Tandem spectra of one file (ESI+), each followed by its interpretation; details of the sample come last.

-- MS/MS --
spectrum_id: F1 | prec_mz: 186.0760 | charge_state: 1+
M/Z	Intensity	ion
96.0447	149	C5H6NO+ (C3H6O3 lost)
98.0602	164	C5H8NO+ (C3H4O3 lost)
109.0286	75	C6H5O2+ (C2H7NO2 lost)
126.0555	240	C6H8NO2+ (C2H4O2 lost)
126.0916	152
138.0549	999	C7H8NO2+ (CH4O2 lost)
144.0655	412	C6H10NO3+ (C2H2O lost)
168.0658	82	C8H10NO3+ (H2O lost)
169.0970	150
186.0764	79	precursor
Call: Ion formula C8H12NO4+; adduct and structure open. Class: Organooxygen compounds. Retention 1.6 min.
Candidates, with the chance of each: N-acetylglucosamine, CC(=O)NC1C(O)OC(CO)C(O)C1O as [M+H-2H2O]+ (0.30); N-Acetyl-D-Mannosamine, CC(=O)NC(C=O)C(O)C(O)C(O)CO as [M+H-2H2O]+ (0.13); CC(=O)NC1C2OCC(O2)C(O)C1O as [M+H-H2O]+ (0.09); 2-Acetamidoglucal, CC(=O)NC1=COC(CO)C(O)C1O as [M+H-H2O]+ (0.08); CC(=O)NC1=CC(O)C(CO)OC1O as [M+H-H2O]+ (0.06); other (0.34)

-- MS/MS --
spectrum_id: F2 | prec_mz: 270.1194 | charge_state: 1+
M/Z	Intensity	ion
154.0722	268	C5H8N5O+
182.0679	59	C6H8N5O2+ (C4H8O2 lost)
192.0879	311	C8H10N5O+ (C2H6O3 lost)
210.0876	39
214.0930	486	C7H12N5O3+ (C3H4O lost)
220.2655	78
252.1088	999	C10H14N5O3+ (H2O lost)
253.0925	76
Call: Likely formula C10H15N5O4 ([M+H]+, ion C10H16N5O4+). Retention 1.6 min.

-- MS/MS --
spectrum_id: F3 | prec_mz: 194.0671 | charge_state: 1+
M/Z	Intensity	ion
122.0349	31	C5H4N3O+ (C2H4N2O lost)
124.0505	8	C5H6N3O+ (C2H2N2O lost)
149.0457	28	C6H5N4O+ (CH3NO lost)
166.0722	46	C6H8N5O+ (CO lost)
167.0562	182	C6H7N4O2+ (HCN lost)
176.0567	6
177.0405	85	C7H5N4O2+ (NH3 lost)
179.0436	13
194.0670	999	precursor
Call: Likely formula C7H7N5O2 ([M+H]+, ion C7H8N5O2+). Class: Pteridines and derivatives. Retention 1.7 min.
Candidates for C7H7N5O2 [M+H]+, with the chance of each: 6-(hydroxymethyl)-2-imino-1H-pteridin-4-ol, N=c1nc(O)c2nc(CO)cnc2[nH]1 (0.43); 2-amino-3-methyl-5H-pteridine-4,6-dione, Cn1c(N)nc2ncc(=O)[nH]c2c1=O (0.08); 2-amino-7-methyl-3,5-dihydropteridine-4,6-dione, Cc1nc2[nH]c(=N)nc(O)c2[nH]c1=O (0.05); 2-amino-3-methyl-8H-pteridine-4,7-dione, Cn1c(N)nc2[nH]c(=O)cnc2c1=O (0.03); other (0.41)

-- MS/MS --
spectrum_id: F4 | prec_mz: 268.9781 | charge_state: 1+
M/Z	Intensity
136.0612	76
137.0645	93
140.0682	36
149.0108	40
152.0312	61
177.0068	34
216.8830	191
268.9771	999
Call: Unassigned. Retention 1.6 min.

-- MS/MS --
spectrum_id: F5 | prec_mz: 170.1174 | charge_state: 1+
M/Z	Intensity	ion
68.0501	280	C4H6N+
69.0705	816	C5H9+
84.0448	999	C4H6NO+ (C5H10O lost)
85.0289	421	C4H5O2+ (C5H11N lost)
86.0969	742	C5H12N+ (C4H4O2 lost)
96.0446	367	C5H6NO+ (C4H10O lost)
114.0551	436	C5H8NO2+ (C4H8 lost)
152.1067	483	C9H14NO+ (H2O lost)
164.9843	398
170.1174	689	precursor
Call: Ion formula C9H16NO2+; adduct and structure open. Retention 2.1 min.

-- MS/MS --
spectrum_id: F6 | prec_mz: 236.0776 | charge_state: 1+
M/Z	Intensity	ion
165.0643	59
173.0460	68	C8H5N4O+ (CH5NO2 lost)
176.0438	60
190.0721	331	C8H8N5O+ (CH2O2 lost)
191.0563	58	C8H7N4O2+ (CH3NO lost)
193.0592	999	C7H7N5O2+•
194.0669	140	C7H8N5O2+ (C2H2O lost)
201.0404	171	C9H5N4O2+ (H2O + NH3 lost)
218.0670	700	C9H8N5O2+ (H2O lost)
236.0776	759	precursor
Call: Likely formula C9H9N5O3 ([M+H]+, ion C9H10N5O3+). Class: Pteridines and derivatives. Retention 1.8 min.
Candidates for C9H9N5O3 [M+H]+, with the chance of each: 2-amino-6-(1-hydroxy-2-oxopropyl)-3H-pteridin-4-one, CC(=O)C(O)c1cnc2nc(N)[nH]c(=O)c2n1 (0.25); CC(O)=Cc1nc2c(=O)[nH]c(N)nc2[nH]c1=O (0.07); other (0.68)

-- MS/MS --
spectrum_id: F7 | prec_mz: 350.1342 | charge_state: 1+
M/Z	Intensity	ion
84.0448	230	C4H6NO+
130.0650	329	C9H8N+
132.0445	103	C8H6NO+
157.0759	301	C10H9N2+
158.0599	536	C10H8NO+
159.0917	142	C10H11N2+
175.0864	999	C10H11N2O+
203.0813	446	C11H11N2O2+
204.0659	74	C11H10NO3+
221.0918	221	C11H13N2O3+
Call: Likely formula C16H19N3O6 ([M+H]+, ion C16H20N3O6+). Class: Carboxylic acids and derivatives. Retention 1.9 min.
Candidates for C16H19N3O6 [M+H]+, with the chance of each: NC(CCC(=O)NC(CC1C(=O)Nc2ccccc21)C(=O)O)C(=O)O (in silico) (0.14); other (0.86)

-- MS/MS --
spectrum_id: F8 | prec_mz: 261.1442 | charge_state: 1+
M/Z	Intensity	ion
84.0448	457	C4H6NO+
86.0606	31	C4H8NO+
86.0968	999	C5H12N+
130.0498	140	C5H8NO3+
132.1018	409	C6H14NO2+
142.0497	42	C6H8NO3+
198.1122	140	C10H16NO3+ (CH5NO2 lost)
244.1175	84	C11H18NO5+ (NH3 lost)
261.1440	35	precursor
Call: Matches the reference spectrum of gamma-Glutamylleucine. Formula C11H20N2O5, ion [M+H]+, structure CC(C)CC(NC(=O)CCC(N)C(=O)O)C(=O)O. Stereochemistry is not determined. Compound class: Carboxylic acids and derivatives. Retention 2.3 min.

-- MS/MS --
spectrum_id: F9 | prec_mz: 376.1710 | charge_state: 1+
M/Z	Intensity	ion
72.0813	999	C4H10N+
84.0448	405	C4H6NO+
102.0555	63	C4H8NO2+
118.0864	853	C5H12NO2+
130.0498	217	C5H8NO3+
156.1017	103	C8H14NO2+
184.0968	414	C9H14NO3+
230.1023	195	C10H16NO5+
241.0820	48	C10H13N2O5+
247.1283	228
Call: Likely formula C15H25N3O8 ([M+H]+, ion C15H26N3O8+). Class: Carboxylic acids and derivatives. Retention 1.7 min.
Candidates for C15H25N3O8 [M+H]+, with the chance of each: CC(C)C(NC(=O)CCC(NC(=O)CCC(N)C(=O)O)C(=O)O)C(=O)O (in silico) (0.19); other (0.81)

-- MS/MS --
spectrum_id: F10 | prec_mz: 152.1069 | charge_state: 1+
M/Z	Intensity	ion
67.0548	171	C5H7+ (C4H7NO lost)
69.0342	200	C4H5O+ (C5H9N lost)
70.0657	220	C4H8N+ (C5H6O lost)
84.0447	78	C4H6NO+ (C5H8 lost)
84.0811	86	C5H10N+ (C4H4O lost)
109.1015	89	C8H13+ (HNCO lost)
124.1119	92	C8H14N+ (CO lost)
134.0963	370	C9H12N+ (H2O lost)
135.0805	82	C9H11O+ (NH3 lost)
152.1069	999	precursor
Call: Ion formula C9H14NO+; adduct and structure open. Retention 2.4 min.

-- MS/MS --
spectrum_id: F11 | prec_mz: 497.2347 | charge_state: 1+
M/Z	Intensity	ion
70.0657	816	C4H8N+
84.0446	110	C4H6NO+
129.0657	119	C5H9N2O2+
141.1021	40	C7H13N2O+
169.0967	45	C8H13N2O2+
187.1076	999	C8H15N2O3+
212.1037	52	C9H14N3O3+
240.0983	190	C10H14N3O4+
258.1447	54	C11H20N3O4+
303.3260	44
Call: Likely formula C21H32N6O8 ([M+H]+, ion C21H33N6O8+). Class: Polypeptides. Retention 1.7 min.
Candidates for C21H32N6O8 [M+H]+, with the chance of each: CC(NC(=O)C1CCCN1C(=O)C(C)NC(=O)C(CCC(N)=O)NC(=O)C1CCC(=O)N1)C(=O)O (in silico) (0.22); other (0.78)

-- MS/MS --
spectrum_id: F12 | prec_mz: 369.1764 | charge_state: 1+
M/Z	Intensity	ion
70.0656	211	C4H8N+
116.0707	999	C5H10NO2+
155.0817	39
167.0551	124	C5H11O6+
187.1070	78
217.8405	127
299.0623	58
Call: Likely formula C16H24N4O6 ([M+H]+, ion C16H25N4O6+). Retention 2.0 min.
Candidates for C16H24N4O6 [M+H]+, with the chance of each: CC(NC(=O)C1CCC(=O)N1)C(=O)NC(C)C(=O)N1CCCC1C(=O)O (in silico) (0.20); other (0.80)

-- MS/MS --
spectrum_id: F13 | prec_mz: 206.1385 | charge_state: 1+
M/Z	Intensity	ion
58.0659	172	C3H8N+
74.0240	98	C2H4NO2+
76.0763	999	C3H10NO+
85.0653	52	C5H9O+
102.0555	191	C4H8NO2+ (piece *C(=O)NCCCO)
103.0756	56	C5H11O2+ (piece *C(O)C(C)(C)CO)
116.0530	92
170.1175	155	C9H16NO2+ (2 H2O lost)
188.1277	265	C9H18NO3+ (H2O lost)
206.1385	354	precursor
Call: C9H19NO4, seen as [M+H]+. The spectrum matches Dexpanthenol, CC(C)(CO)C(O)C(=O)NCCCO (MSI level 2). Regioisomers cannot be ruled out by MS2. Belongs to Lipids and lipid-like molecules > Fatty Acyls. Retention 1.7 min.

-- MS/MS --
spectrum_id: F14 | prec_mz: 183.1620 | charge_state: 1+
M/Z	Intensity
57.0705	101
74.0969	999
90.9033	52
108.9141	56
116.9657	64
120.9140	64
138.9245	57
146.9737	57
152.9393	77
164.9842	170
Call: No annotation. Retention 1.5 min.

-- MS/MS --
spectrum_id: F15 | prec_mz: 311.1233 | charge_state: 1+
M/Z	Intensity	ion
84.0448	469	C4H6NO+
119.0492	142	C8H7O+
123.0441	283	C7H7O2+
130.0499	167	C5H8NO3+ (piece *C(=O)CCC(N)C(=O)O)
136.0756	999	C8H10NO+ tyrosine immonium
147.0439	188	C9H7O2+
165.0544	978	C9H9O3+ (piece *C(Cc1ccc(O)cc1)C(=O)O)
182.0810	459	C9H12NO3+ (piece *NC(Cc1ccc(O)cc1)C(=O)O)
202.0859	161	C12H12NO2+
248.0913	104	C13H14NO4+ (CH5NO2 lost)
Call: Neutral formula C14H18N2O6 ([M+H]+); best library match Glutamyltyrosine, SMILES NC(CCC(=O)NC(Cc1ccc(O)cc1)C(=O)O)C(=O)O. Class: Carboxylic acids and derivatives. Retention 1.8 min.

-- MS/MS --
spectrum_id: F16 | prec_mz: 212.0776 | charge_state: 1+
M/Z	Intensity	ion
109.0510	66	C4H5N4+
111.0428	70
126.0662	241	C5H8N3O+ (C2H2N2O2 lost)
127.0615	42	C4H7N4O+ (C3H3NO2 lost)
136.0377	53
136.0616	163	C5H6N5+ (C2H4O3 lost)
151.0612	999	C6H7N4O+ (CH3NO2 lost)
153.0642	300
168.0877	953	C6H10N5O+ (CO2 lost)
212.0777	34	precursor
Call: Likely formula C7H9N5O3 ([M+H]+, ion C7H10N5O3+). Retention 1.8 min.

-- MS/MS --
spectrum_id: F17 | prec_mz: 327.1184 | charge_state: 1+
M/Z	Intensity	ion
84.0448	93	C4H6NO+
85.0288	104	C4H5O2+
106.0652	379	C7H8N+
130.0500	108	C5H8NO3+
134.0600	999	C8H8NO+
152.0706	509	C8H10NO2+
217.0970	160	C12H13N2O2+
218.0816	108	C12H12NO3+
245.0918	140	C13H13N2O3+ (CH6O4 lost)
263.1022	328	C13H15N2O4+ (CH2O2 + H2O lost)
Call: Likely formula C14H18N2O7 ([M+H]+, ion C14H19N2O7+). Class: Carboxylic acids and derivatives. Retention 1.7 min.

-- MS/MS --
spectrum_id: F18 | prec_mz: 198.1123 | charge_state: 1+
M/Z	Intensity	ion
86.0605	999	C4H8NO+
86.0969	112	C5H12N+
96.0448	250	C5H6NO+
113.0599	97	C6H9O2+ (C4H7NO lost)
114.0552	890	C5H8NO2+ (C5H8O lost)
142.0498	609	C6H8NO3+ (C4H8 lost)
152.1069	692	C9H14NO+ (CH2O2 lost)
169.0860	97	C9H13O3+ (CH3N lost)
170.1175	271	C9H16NO2+ (CO lost)
198.1122	154	precursor
Call: Ion formula C10H16NO3+; adduct and structure open. Retention 2.4 min.

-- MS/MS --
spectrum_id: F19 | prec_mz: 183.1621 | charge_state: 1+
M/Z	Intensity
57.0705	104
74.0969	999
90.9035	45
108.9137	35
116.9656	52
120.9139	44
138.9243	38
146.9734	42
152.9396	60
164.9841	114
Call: No annotation. Retention 1.9 min.

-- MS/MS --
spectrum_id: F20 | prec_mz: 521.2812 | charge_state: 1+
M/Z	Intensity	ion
84.0449	285	C4H6NO+
86.0968	999	C5H12N+
104.0329	43
130.0503	100	C5H8NO3+
130.9659	49
132.1018	879	C6H14NO2+
170.1168	40
198.1124	167	C10H16NO3+
244.1176	143	C11H18NO5+
261.1440	577
Call: Ion formula C22H41N4O10+; adduct and structure open. Class: Carboxylic acids and derivatives. Retention 2.1 min.

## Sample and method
Organism: Synechococcus elongatus
Instrument: Q Exactive HF
Preparation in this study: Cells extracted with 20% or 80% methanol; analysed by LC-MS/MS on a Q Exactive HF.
Extract: 80% methanol
Genotype: cutA knockout
Strain: PCC 7942
Study: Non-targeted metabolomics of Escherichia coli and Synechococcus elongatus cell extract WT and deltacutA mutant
